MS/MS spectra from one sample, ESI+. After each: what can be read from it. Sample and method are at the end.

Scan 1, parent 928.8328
strong, > 50 %: 603.5358 [C39H71O4+], 629.5513 [C41H73O4+]
weak, ≤ 15 %: 81.0699 [C6H9+], 95.0857 [C7H11+], 109.1014 [C8H13+], 121.1011 [C9H13+], 265.2537 [C18H33O+], 339.2902 [C21H39O3+], 601.5158, 631.5690 [C41H75O4+]
ID: Lipid: TG 56:4 (C59H106O6, [M+NH4]+).

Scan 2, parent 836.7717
strong, > 50 %: 537.4910 [C34H65O4+], 563.5020 [C36H67O4+], 565.5188 [C36H69O4+], 577.5211 [C37H69O4+]
medium, 15–50 %: 81.0698 [C6H9+], 549.4858 [C35H65O4+], 591.5342 [C38H71O4+]
weak, ≤ 15 %: 97.1013 [C7H13+], 109.1015 [C8H13+], 551.5059 [C35H67O4+]
ID: triacylglycerol; TG 49:1; C52H98O6; [M+NH4]+.

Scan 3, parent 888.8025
strong, > 50 %: 589.5193 [C38H69O4+]
medium, 15–50 %: 603.5334 [C39H71O4+]
weak, ≤ 15 %: 95.0856 [C7H11+], 109.1013 [C8H13+], 121.1018 [C9H13+], 123.1166 [C9H15+], 135.1170 [C10H15+], 265.2538 [C18H33O+], 575.5033 [C37H67O4+], 601.5161
ID: [M+NH4]+ of TG 53:3, C56H102O6 (rule-based lipid annotation).

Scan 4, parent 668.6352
strong, > 50 %: 369.3518 [C27H45+]
weak, ≤ 15 %: 135.1170 [C10H15+], 147.1167 [C11H15+], 161.1327 [C12H17+], 189.1638 [C14H21+], 243.2117 [C18H27+]
ID: Fragments are those of a cholesteryl ester. Mass fits CE 18:1, C45H78O2, as [M+NH4]+.

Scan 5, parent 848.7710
strong, > 50 %: 549.4886 [C35H65O4+]
medium, 15–50 %: 575.5043 [C37H67O4+], 577.5200 [C37H69O4+], 603.5355 [C39H71O4+]
weak, ≤ 15 %: 81.0701 [C6H9+], 83.0857 [C6H11+], 95.0857 [C7H11+], 97.1014 [C7H13+], 109.1015 [C8H13+], 265.2528 [C18H33O+]
ID: Level 3: TG 50:2 | C53H98O6 | [M+NH4]+.

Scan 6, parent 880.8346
strong, > 50 %: 579.5358 [C37H71O4+]
medium, 15–50 %: 607.5666 [C39H75O4+]
weak, ≤ 15 %: 71.0859 [C5H11+], 85.1013 [C6H13+], 95.0856 [C7H11+], 97.1015 [C7H13+], 109.1012 [C8H13+], 239.2370 [C16H31O+], 267.2690 [C18H35O+], 551.5026 [C35H67O4+]
ID: [M+NH4]+ of TG 52:0, C55H106O6 (rule-based lipid annotation).

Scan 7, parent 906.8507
strong, > 50 %: 605.5499 [C39H73O4+]
medium, 15–50 %: 577.5192 [C37H69O4+], 579.5351 [C37H71O4+], 607.5696 [C39H75O4+], 633.5812 [C41H77O4+], 635.5934
weak, ≤ 15 %: 71.0858 [C5H11+], 81.0700 [C6H9+], 83.0858 [C6H11+], 661.6083
ID: [M+NH4]+ of TG 54:1, C57H108O6 (rule-based lipid annotation).

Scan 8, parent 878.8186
strong, > 50 %: 577.5199 [C37H69O4+], 579.5355 [C37H71O4+], 605.5511 [C39H73O4+]
weak, ≤ 15 %: 71.0850 [C5H11+], 81.0701 [C6H9+], 83.0857 [C6H11+], 95.0857 [C7H11+], 97.1013 [C7H13+], 109.1015 [C8H13+], 551.5050 [C35H67O4+]
ID: triacylglycerol; TG 52:1; C55H104O6; [M+NH4]+.

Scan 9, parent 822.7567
strong, > 50 %: 523.4729 [C33H63O4+], 549.4883 [C35H65O4+], 577.5200 [C37H69O4+]
medium, 15–50 %: 551.5038 [C35H67O4+]
weak, ≤ 15 %: 71.0858 [C5H11+], 81.0700 [C6H9+], 95.0856 [C7H11+], 97.1014 [C7H13+], 109.1014 [C8H13+], 239.2370 [C16H31O+]
ID: triacylglycerol; TG 48:1; C51H96O6; [M+NH4]+.

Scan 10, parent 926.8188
strong, > 50 %: 339.2906 [C21H39O3+], 603.5342 [C39H71O4+], 605.5471, 627.5309
medium, 15–50 %: 81.0699 [C6H9+], 95.0855 [C7H11+], 121.1014 [C9H13+], 205.1962 [C15H25+], 271.2419 [C20H31+], 601.5182 [C39H69O4+]
ID: Lipid: TG 56:5 (C59H104O6, [M+NH4]+). Sum composition; the individual chains are not resolved.

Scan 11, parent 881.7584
strong, > 50 %: 881.7579 [C55H102NaO6+ precursor]
weak, ≤ 15 %: 95.0857 [C7H11+], 577.5193, 599.5016, 603.5370 [C39H71O4+], 625.5178 [C39H70NaO4+]
ID: C55H102NaO6+; most likely C55H102O6 as [M+Na]+. No structure assigned. Class: Glycerolipids.

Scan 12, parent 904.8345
strong, > 50 %: 603.5353 [C39H71O4+], 605.5511 [C39H73O4+]
medium, 15–50 %: 577.5190 [C37H69O4+], 579.5351 [C37H71O4+], 631.5675 [C41H75O4+], 633.5850 [C41H77O4+]
weak, ≤ 15 %: 81.0702 [C6H9+], 95.0858 [C7H11+], 109.1014 [C8H13+], 265.2526 [C18H33O+]
ID: Lipid: TG 54:2 (C57H106O6, [M+NH4]+).

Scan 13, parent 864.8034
strong, > 50 %: 565.5212 [C36H69O4+], 577.5200 [C37H69O4+], 591.5355 [C38H71O4+]
weak, ≤ 15 %: 71.0857 [C5H11+], 83.0858 [C6H11+], 95.0859 [C7H11+], 551.5022 [C35H67O4+], 563.4977, 593.5521 [C38H73O4+], 605.5485 [C39H73O4+]
ID: triacylglycerol; TG 51:1; C54H102O6; [M+NH4]+.

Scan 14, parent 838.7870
strong, > 50 %: 565.5200 [C36H69O4+]
medium, 15–50 %: 537.4893 [C34H65O4+], 551.5039 [C35H67O4+], 579.5324
weak, ≤ 15 %: 81.0701 [C6H9+], 85.1012 [C6H13+], 95.0857 [C7H11+], 109.1018 [C8H13+], 239.2382 [C16H31O+], 593.5469
ID: triacylglycerol; TG 49:0; C52H100O6; [M+NH4]+.

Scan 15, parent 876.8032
strong, > 50 %: 577.5199 [C37H69O4+]
medium, 15–50 %: 603.5355 [C39H71O4+]
weak, ≤ 15 %: 81.0701 [C6H9+], 83.0857 [C6H11+], 95.0857 [C7H11+], 97.1013 [C7H13+], 109.1014 [C8H13+], 265.2529 [C18H33O+]
ID: Level 3: TG 52:2 | C55H102O6 | [M+NH4]+.

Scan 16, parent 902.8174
strong, > 50 %: 603.5353 [C39H71O4+]
weak, ≤ 15 %: 95.0856 [C7H11+], 265.2527 [C18H33O+]
ID: Lipid: TG 54:3 (C57H104O6, [M+NH4]+).

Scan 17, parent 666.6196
strong, > 50 %: 369.3520 [C27H45+]
weak, ≤ 15 %: 135.1161 [C10H15+], 147.1177 [C11H15+], 161.1327 [C12H17+], 243.2128, 613.3763
ID: [M+NH4]+ of CE 18:2, C45H76O2 (rule-based lipid annotation).

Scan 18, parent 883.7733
strong, > 50 %: 883.7729 [C55H104NaO6+ precursor]
weak, ≤ 15 %: 239.2378 [C16H31O+], 577.5193, 579.5381 [C37H71O4+], 599.5012 [C37H68NaO4+], 601.5177, 605.5523 [C39H73O4+], 627.5374, 629.5427, 769.8024
ID: C55H104NaO6+; most likely C55H104O6 as [M+Na]+. No structure assigned. Class: Glycerolipids.

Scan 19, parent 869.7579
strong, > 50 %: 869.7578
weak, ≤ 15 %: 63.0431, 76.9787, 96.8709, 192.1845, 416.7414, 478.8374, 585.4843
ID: Not annotated.

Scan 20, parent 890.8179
strong, > 50 %: 591.5367 [C38H71O4+], 603.5367 [C39H71O4+]
medium, 15–50 %: 577.5198 [C37H69O4+]
weak, ≤ 15 %: 81.0700 [C6H9+], 109.1013 [C8H13+], 121.1011 [C9H13+], 265.2524 [C18H33O+], 617.5460
ID: Level 3: TG 53:2 | C56H104O6 | [M+NH4]+.

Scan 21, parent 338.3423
strong, > 50 %: 338.3419 [C22H44NO+ precursor]
medium, 15–50 %: 57.0702 [C4H9+], 69.0700 [C5H9+], 83.0856 [C6H11+], 97.1013 [C7H13+], 135.1169 [C10H15+], 303.3041 [C22H39+ (H2O + NH3 lost)], 321.3152 [C22H41O+ (NH3 lost)]
weak, ≤ 15 %: 81.0702 [C6H9+], 111.1172 [C8H15+]
ID: Lipid FA 22:1 amide (C22H43NO, [M+H]+); chains and positions are not fixed.

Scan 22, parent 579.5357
strong, > 50 %: 579.5338 [C37H71O4+ precursor]
medium, 15–50 %: 57.0702 [C4H9+], 71.0859 [C5H11+]
weak, ≤ 15 %: 67.0544 [C5H7+], 95.0859 [C7H11+], 97.1012 [C7H13+], 109.1010 [C8H13+], 142.9066
ID: Ion formula C37H71O4+; adduct and structure open. Class: Glycerolipids.

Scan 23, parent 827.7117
strong, > 50 %: 827.7111 [C51H96NaO6+ precursor]
weak, ≤ 15 %: 158.8541, 368.6693, 523.4724, 549.4900 [C35H65O4+], 551.5089, 571.4694 [C35H64NaO4+], 573.4869, 599.5021 [C37H68NaO4+], 716.8476
ID: C51H96NaO6+; most likely C51H96O6 as [M+Na]+. No structure assigned. Class: Glycerolipids.

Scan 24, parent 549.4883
strong, > 50 %: 549.4868 [C35H65O4+ precursor]
medium, 15–50 %: 95.0857 [C7H11+]
weak, ≤ 15 %: 67.0544 [C5H7+], 69.0701 [C5H9+], 71.0857 [C5H11+], 81.0700 [C6H9+], 83.0858 [C6H11+], 109.1012 [C8H13+], 219.2112 [C16H27+], 265.2527 [C18H33O+]
ID: C35H65O4+; most likely C35H66O5 as [M+H-H2O]+. No structure assigned. Class: Glycerolipids.

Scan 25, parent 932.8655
strong, > 50 %: 605.5512 [C39H73O4+], 631.5662 [C41H75O4+], 633.5823 [C41H77O4+]
medium, 15–50 %: 577.5197 [C37H69O4+], 603.5345 [C39H71O4+], 659.5974 [C43H79O4+]
weak, ≤ 15 %: 81.0699 [C6H9+], 95.0857 [C7H11+], 97.1013 [C7H13+], 265.2532 [C18H33O+]
ID: [M+NH4]+ of TG 56:2, C59H110O6 (rule-based lipid annotation). Only the total of carbons and double bonds is known.

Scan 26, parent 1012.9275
strong, > 50 %: 603.5323, 713.6428 [C47H85O4+]
weak, ≤ 15 %: 81.0699 [C6H9+], 83.0856 [C6H11+], 183.9921, 258.2675, 769.9121, 908.7360, 965.7729
ID: [M+NH4]+ of TG 62:4, C65H118O6 (rule-based lipid annotation). Only the total of carbons and double bonds is known.

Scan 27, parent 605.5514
strong, > 50 %: 605.5504 [C39H73O4+ precursor]
medium, 15–50 %: 95.0858 [C7H11+]
weak, ≤ 15 %: 57.0703 [C4H9+], 69.0701 [C5H9+], 81.0701 [C6H9+], 83.0855 [C6H11+], 85.1012 [C6H13+], 109.1014 [C8H13+], 477.5366, 562.9396
ID: Ion formula C39H73O4+; adduct and structure open. Class: Glycerolipids.

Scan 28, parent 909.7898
strong, > 50 %: 909.7889 [C57H106NaO6+ precursor]
weak, ≤ 15 %: 577.5220 [C37H69O4+], 599.5032, 603.5378 [C39H71O4+], 605.5530 [C39H73O4+], 625.5195 [C39H70NaO4+], 627.5334, 631.5663, 653.5480 [C41H74NaO4+], 812.3137
ID: Tentative composition C57H106NaO6+.

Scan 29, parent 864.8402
strong, > 50 %: 85.1015 [C6H13+], 565.5529, 591.5701 [C39H75O3+]
medium, 15–50 %: 71.0857 [C5H11+], 577.5137, 593.5890 [C39H77O3+]
weak, ≤ 15 %: 270.0307
ID: C55H110NO5+; most likely C55H106O5 as [M+NH4]+. No structure assigned. Class: Glycerolipids.

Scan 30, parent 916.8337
strong, > 50 %: 617.5524 [C40H73O4+]
medium, 15–50 %: 603.5373 [C39H71O4+]
weak, ≤ 15 %: 81.0700 [C6H9+], 95.0853 [C7H11+], 265.2531 [C18H33O+], 589.5185 [C38H69O4+]
ID: Level 3: TG 55:3 | C58H106O6 | [M+NH4]+.

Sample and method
Species: Homo sapiens
Instrument: Thermo Q Exactive Orbitrap
Study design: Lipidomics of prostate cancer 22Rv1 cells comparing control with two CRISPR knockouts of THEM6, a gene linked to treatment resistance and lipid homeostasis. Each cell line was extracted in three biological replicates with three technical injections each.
Sample metadata: genotype: THEM6 knockout 2 (CRISPR); strain: 22Rv1; material: prostate cancer cells; extract: butanol-methanol 1:1; condition: 22rv1_T6_KO2
Project: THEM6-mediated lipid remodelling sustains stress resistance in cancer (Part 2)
